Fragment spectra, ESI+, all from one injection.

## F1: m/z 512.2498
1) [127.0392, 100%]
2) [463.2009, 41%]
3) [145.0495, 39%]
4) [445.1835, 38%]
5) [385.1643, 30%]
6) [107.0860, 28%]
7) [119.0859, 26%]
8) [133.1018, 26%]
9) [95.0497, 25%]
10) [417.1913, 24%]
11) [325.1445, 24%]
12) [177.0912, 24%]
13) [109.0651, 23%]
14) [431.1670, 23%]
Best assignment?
C25H38NO10+; most likely C25H34O10 as [M+NH4]+. No structure assigned. Confidence 0.94. tR 511 s.
Peak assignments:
95.0497 C6H7O+
107.0860 C8H11+
109.0651 C7H9O+
119.0859 C9H11+
127.0392 C6H7O3+
133.1018 C10H13+
145.0495 C6H9O4+
177.0912 C11H13O2+
417.1913 C23H29O7+ (C2H9NO3 lost)

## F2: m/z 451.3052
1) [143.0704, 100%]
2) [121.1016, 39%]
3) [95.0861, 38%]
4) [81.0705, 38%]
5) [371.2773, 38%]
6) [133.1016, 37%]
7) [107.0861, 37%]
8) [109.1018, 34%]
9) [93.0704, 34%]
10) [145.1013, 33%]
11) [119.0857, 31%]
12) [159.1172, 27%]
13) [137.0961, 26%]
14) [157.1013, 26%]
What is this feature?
Ion formula C26H43O6+; adduct and structure open. Confidence 0.98. tR 626 s.
Peak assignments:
81.0705 C6H9+
93.0704 C7H9+
95.0861 C7H11+
107.0861 C8H11+
109.1018 C8H13+
119.0857 C9H11+
121.1016 C9H13+
133.1016 C10H13+
137.0961 C9H13O+
143.0704 C7H11O3+
145.1013 C11H13+
157.1013 C12H13+
159.1172 C12H15+

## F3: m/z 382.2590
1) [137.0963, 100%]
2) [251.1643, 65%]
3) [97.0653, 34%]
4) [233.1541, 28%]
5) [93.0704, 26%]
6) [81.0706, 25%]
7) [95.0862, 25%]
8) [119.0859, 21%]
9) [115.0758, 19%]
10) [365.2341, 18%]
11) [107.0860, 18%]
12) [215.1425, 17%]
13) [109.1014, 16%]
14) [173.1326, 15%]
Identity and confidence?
Ion formula C21H36NO5+; adduct and structure open. Confidence 0.99. tR 630 s.
Peak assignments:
81.0706 C6H9+
93.0704 C7H9+
95.0862 C7H11+
97.0653 C6H9O+
107.0860 C8H11+
109.1014 C8H13+
115.0758 C6H11O2+
119.0859 C9H11+
137.0963 C9H13O+
173.1326 C13H17+
233.1541 C15H21O2+
251.1643 C15H23O3+
365.2341 C21H33O5+ (NH3 lost)

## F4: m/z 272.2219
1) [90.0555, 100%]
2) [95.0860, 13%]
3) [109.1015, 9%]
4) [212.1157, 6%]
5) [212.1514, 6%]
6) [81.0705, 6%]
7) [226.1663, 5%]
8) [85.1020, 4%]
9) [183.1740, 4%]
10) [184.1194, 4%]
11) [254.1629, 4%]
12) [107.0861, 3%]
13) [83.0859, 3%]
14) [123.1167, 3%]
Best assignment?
[M+H]+ of C15H29NO3; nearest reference CCCCCCCCCCCC(=O)NC(C)C(=O)O, or a close isomer. Alternative with the same formula: N-Dodecanoyl-N-methylglycine. tR 623 s.
Peak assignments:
81.0705 C6H9+
83.0859 C6H11+
85.1020 C6H13+
90.0555 C3H8NO2+
95.0860 C7H11+
109.1015 C8H13+
123.1167 C9H15+
183.1740 C12H23O+ (C3H7NO2 lost)

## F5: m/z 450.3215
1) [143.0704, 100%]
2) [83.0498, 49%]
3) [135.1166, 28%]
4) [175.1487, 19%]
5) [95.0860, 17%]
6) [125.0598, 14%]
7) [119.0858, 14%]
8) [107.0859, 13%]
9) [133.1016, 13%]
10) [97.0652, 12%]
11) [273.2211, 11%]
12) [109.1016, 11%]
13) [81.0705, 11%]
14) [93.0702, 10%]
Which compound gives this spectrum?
C26H44NO5+; most likely C26H40O5 as [M+NH4]+. No structure assigned. Confidence 0.99. tR 659 s.
Peak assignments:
81.0705 C6H9+
83.0498 C5H7O+
93.0702 C7H9+
95.0860 C7H11+
97.0652 C6H9O+
107.0859 C8H11+
109.1016 C8H13+
119.0858 C9H11+
125.0598 C7H9O2+
133.1016 C10H13+
135.1166 C10H15+
143.0704 C7H11O3+
175.1487 C13H19+

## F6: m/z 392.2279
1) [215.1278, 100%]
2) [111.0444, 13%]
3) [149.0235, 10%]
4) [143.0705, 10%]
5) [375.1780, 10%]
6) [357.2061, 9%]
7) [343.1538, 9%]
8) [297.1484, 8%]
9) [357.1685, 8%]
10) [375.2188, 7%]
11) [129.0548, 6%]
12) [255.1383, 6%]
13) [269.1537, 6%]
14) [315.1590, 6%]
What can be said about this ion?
C18H34NO8+; most likely C18H30O8 as [M+NH4]+. No structure assigned. Confidence 0.96. tR 573 s.
Peak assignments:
111.0444 C6H7O2+
129.0548 C6H9O3+
143.0705 C7H11O3+
149.0235 C8H5O3+
215.1278 C11H19O4+

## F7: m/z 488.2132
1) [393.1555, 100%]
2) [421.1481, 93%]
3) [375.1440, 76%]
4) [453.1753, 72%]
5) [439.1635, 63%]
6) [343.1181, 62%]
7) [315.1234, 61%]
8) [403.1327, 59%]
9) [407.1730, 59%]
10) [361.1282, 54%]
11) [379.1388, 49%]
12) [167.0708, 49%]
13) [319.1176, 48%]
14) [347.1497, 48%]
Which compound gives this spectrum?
C22H34NO11+; most likely C22H30O11 as [M+NH4]+. No structure assigned. Confidence 0.95. tR 379 s.
Peak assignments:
167.0708 C9H11O3+
343.1181 C19H19O6+
347.1497 C19H23O6+
361.1282 C19H21O7+
375.1440 C20H23O7+
379.1388 C19H23O8+
393.1555 C20H25O8+ (C2H9NO3 lost)
407.1730 C21H27O8+ (CH7NO3 lost)
453.1753 C22H29O10+ (H2O + NH3 lost)

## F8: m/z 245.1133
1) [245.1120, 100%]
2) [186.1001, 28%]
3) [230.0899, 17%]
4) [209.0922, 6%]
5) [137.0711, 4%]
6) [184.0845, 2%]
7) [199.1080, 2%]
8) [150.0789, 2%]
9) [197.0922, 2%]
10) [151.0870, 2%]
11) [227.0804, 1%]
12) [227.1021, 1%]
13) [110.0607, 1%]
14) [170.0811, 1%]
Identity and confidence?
C10H16N2O5, seen as [M+H]+. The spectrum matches palythine, COC1C(=N)CC(O)(CO)CC1=NCC(=O)O (MSI level 2). tR 41 s.
Peak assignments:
110.0607 C6H8NO+
137.0711 C7H9N2O+
151.0870 C8H11N2O+ (C2H6O4 lost)
170.0811 C8H12NO3+ (C2H5NO2 lost)
197.0922 C9H13N2O3+ (CH4O2 lost)
199.1080 C9H15N2O3+ (CH2O2 lost)
209.0922 C10H13N2O3+ (2 H2O lost)
230.0899 C9H14N2O5+•
245.1120 C10H17N2O5+ precursor

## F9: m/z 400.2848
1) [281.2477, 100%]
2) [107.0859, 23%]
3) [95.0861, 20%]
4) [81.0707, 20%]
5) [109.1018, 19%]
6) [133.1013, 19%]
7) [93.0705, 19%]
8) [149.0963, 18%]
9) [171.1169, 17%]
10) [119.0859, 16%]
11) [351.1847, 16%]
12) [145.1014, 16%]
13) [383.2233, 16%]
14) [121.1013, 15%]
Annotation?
Ion formula C25H38NO3+; adduct and structure open. Confidence 1.00. tR 603 s.
Peak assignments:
81.0707 C6H9+
93.0705 C7H9+
95.0861 C7H11+
107.0859 C8H11+
109.1018 C8H13+
119.0859 C9H11+
121.1013 C9H13+
133.1013 C10H13+
145.1014 C11H13+
149.0963 C10H13O+
171.1169 C13H15+
281.2477 C18H33O2+

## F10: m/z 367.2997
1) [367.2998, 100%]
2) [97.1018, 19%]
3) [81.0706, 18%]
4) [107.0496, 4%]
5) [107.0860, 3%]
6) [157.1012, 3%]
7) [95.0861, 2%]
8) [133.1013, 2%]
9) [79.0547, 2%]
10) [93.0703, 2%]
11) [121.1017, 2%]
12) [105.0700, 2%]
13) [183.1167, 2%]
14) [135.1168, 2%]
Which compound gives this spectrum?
Ion formula C26H39O+; adduct and structure open. Confidence 1.00. tR 757 s.
Peak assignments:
79.0547 C6H7+
81.0706 C6H9+
93.0703 C7H9+
95.0861 C7H11+
97.1018 C7H13+
105.0700 C8H9+
107.0496 C7H7O+
107.0860 C8H11+
121.1017 C9H13+
133.1013 C10H13+
135.1168 C10H15+
157.1012 C12H13+
183.1167 C14H15+
367.2998 C26H39O+ precursor
Possible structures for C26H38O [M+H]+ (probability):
CC(C)C=CC(C)C1CCC2C3C=CC4=CC(=O)CCC4(C)C3CCC12C 0.22
CC(C)C=CC(C)C1CCC2C3C(=O)C=C4C=CCCC4(C)C3CCC12C (in silico) 0.07
something else 0.71

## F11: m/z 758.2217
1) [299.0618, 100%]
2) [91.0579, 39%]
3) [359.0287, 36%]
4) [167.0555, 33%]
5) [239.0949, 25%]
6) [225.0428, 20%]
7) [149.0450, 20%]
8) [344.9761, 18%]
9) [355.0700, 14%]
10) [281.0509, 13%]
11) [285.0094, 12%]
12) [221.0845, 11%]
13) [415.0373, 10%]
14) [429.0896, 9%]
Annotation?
No annotation. tR 722 s.

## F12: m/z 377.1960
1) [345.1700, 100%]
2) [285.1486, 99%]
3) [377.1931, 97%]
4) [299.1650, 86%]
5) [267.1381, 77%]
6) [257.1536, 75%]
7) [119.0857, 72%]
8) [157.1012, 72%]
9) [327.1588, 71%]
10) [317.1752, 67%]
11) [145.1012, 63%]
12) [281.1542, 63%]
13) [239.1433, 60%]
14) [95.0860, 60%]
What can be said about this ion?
Not annotated. tR 580 s.

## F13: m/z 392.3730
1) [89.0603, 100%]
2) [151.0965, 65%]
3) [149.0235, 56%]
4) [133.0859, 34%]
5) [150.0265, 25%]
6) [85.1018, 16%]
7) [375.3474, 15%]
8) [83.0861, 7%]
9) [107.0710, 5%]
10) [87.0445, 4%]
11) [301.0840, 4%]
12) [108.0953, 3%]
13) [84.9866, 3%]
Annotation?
C22H50NO4+; most likely C22H46O4 as [M+NH4]+. No structure assigned. Confidence 0.91. tR 708 s.
Peak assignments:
83.0861 C6H11+
85.1018 C6H13+
107.0710 C4H11O3+
151.0965 C6H15O4+
375.3474 C22H47O4+ (NH3 lost)
Possible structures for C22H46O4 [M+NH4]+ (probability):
2-[2-(2-hexadecoxyethoxy)ethoxy]ethanol, CCCCCCCCCCCCCCCCOCCOCCOCCO 0.52
2-[2-[2-(2-hexyldecoxy)ethoxy]ethoxy]ethanol, CCCCCCCCC(CCCCCC)COCCOCCOCCO 0.04
CC(C)CCCCCCCCCCCCCOCCOCCOCCO (in silico) 0.03
something else 0.41

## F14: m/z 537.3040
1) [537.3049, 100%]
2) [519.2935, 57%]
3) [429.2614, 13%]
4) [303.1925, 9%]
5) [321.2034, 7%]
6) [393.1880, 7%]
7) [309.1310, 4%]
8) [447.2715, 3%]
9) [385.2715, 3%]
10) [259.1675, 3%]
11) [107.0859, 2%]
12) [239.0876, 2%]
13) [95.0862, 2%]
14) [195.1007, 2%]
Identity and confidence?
C27H46NaO9+; most likely C27H46O9 as [M+Na]+. No structure assigned. Confidence 0.96. tR 578 s.
Peak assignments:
259.1675 C15H24NaO2+
309.1310 C14H22NaO6+
385.2715 C23H38NaO3+
429.2614 C24H38NaO5+
447.2715 C24H40NaO6+ (C3H6O3 lost)
519.2935 C27H44NaO8+ (H2O lost)
537.3049 C27H46NaO9+ precursor

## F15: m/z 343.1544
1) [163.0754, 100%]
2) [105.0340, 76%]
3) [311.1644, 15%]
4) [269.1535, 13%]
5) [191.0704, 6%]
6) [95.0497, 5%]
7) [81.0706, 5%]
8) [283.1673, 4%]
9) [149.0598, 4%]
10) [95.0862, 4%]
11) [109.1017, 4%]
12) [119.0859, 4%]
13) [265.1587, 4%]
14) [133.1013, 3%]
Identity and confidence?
Ion formula C20H23O5+; adduct and structure open. Confidence 0.91. tR 627 s.
Peak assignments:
81.0706 C6H9+
95.0497 C6H7O+
95.0862 C7H11+
105.0340 C7H5O+
109.1017 C8H13+
149.0598 C9H9O2+
163.0754 C10H11O2+
191.0704 C11H11O3+
269.1535 C18H21O2+ (C2H2O3 lost)

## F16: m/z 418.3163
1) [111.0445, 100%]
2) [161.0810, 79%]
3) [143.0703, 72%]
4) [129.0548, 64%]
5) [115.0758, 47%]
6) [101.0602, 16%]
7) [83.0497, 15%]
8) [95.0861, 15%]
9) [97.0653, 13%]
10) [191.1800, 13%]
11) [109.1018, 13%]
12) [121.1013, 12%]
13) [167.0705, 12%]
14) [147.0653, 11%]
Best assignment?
C22H44NO6+; most likely C22H40O6 as [M+NH4]+. No structure assigned. Confidence 0.99. tR 663 s.
Peak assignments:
83.0497 C5H7O+
95.0861 C7H11+
97.0653 C6H9O+
101.0602 C5H9O2+
109.1018 C8H13+
111.0445 C6H7O2+
115.0758 C6H11O2+
121.1013 C9H13+
129.0548 C6H9O3+
143.0703 C7H11O3+
147.0653 C6H11O4+
161.0810 C7H13O4+
167.0705 C9H11O3+
191.1800 C14H23+

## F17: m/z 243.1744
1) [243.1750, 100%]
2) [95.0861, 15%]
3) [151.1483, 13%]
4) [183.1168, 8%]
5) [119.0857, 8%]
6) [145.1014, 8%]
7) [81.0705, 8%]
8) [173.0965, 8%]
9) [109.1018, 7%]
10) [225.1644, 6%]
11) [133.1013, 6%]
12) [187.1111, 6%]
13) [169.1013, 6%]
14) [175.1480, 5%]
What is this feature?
Ion formula C17H23O+; adduct and structure open. Confidence 1.00. tR 627 s.
Peak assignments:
81.0705 C6H9+
95.0861 C7H11+
109.1018 C8H13+
119.0857 C9H11+
133.1013 C10H13+
145.1014 C11H13+ (C6H10O lost)
151.1483 C11H19+ (C6H4O lost)
169.1013 C13H13+ (C4H10O lost)
175.1480 C13H19+ (C4H4O lost)
183.1168 C14H15+ (C3H8O lost)
225.1644 C17H21+ (H2O lost)
243.1750 C17H23O+ precursor

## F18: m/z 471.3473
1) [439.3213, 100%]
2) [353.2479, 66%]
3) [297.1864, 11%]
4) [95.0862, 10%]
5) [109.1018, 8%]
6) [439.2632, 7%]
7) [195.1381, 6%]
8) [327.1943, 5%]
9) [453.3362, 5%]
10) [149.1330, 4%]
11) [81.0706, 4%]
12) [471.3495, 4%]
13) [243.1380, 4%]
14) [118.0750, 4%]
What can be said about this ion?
Ion formula C30H47O4+; adduct and structure open. Confidence 1.00. tR 698 s.
Peak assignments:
81.0706 C6H9+
95.0862 C7H11+
109.1018 C8H13+
149.1330 C11H17+
195.1381 C12H19O2+
243.1380 C16H19O2+
297.1864 C20H25O2+
353.2479 C24H33O2+
439.3213 C29H43O3+ (CH4O lost)
453.3362 C30H45O3+ (H2O lost)
471.3495 C30H47O4+ precursor

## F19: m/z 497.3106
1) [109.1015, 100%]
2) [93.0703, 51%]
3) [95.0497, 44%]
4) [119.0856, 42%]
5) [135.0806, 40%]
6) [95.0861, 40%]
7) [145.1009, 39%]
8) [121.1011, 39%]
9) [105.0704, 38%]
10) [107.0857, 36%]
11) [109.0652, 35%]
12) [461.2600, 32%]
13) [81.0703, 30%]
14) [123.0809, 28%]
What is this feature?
Ion formula C27H45O8+; adduct and structure open. Confidence 0.98. tR 580 s.
Peak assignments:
81.0703 C6H9+
93.0703 C7H9+
95.0497 C6H7O+
95.0861 C7H11+
105.0704 C8H9+
107.0857 C8H11+
109.0652 C7H9O+
109.1015 C8H13+
119.0856 C9H11+
121.1011 C9H13+
123.0809 C8H11O+
135.0806 C9H11O+
145.1009 C11H13+

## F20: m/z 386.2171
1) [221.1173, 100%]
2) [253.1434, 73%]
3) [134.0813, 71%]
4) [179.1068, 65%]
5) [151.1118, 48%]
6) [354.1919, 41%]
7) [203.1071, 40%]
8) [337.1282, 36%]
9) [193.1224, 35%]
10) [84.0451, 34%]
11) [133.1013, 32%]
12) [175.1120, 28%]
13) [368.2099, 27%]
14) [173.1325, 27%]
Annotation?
Best ion formula, uncertain: C19H32NO7+. Confidence 0.83. tR 479 s.
Peak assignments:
84.0451 C4H6NO+
133.1013 C10H13+
134.0813 C5H12NO3+
151.1118 C10H15O+
173.1325 C13H17+
175.1120 C12H15O+
179.1068 C11H15O2+
193.1224 C12H17O2+
203.1071 C13H15O2+
221.1173 C13H17O3+
253.1434 C14H21O4+
354.1919 C18H28NO6+ (CH4O lost)

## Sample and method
Source given for the study: environmental samples
MS platform: Q Exactive
Preparation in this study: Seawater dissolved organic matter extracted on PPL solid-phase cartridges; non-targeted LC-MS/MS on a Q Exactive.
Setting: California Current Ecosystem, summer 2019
Extract: PPL solid-phase extraction
Material: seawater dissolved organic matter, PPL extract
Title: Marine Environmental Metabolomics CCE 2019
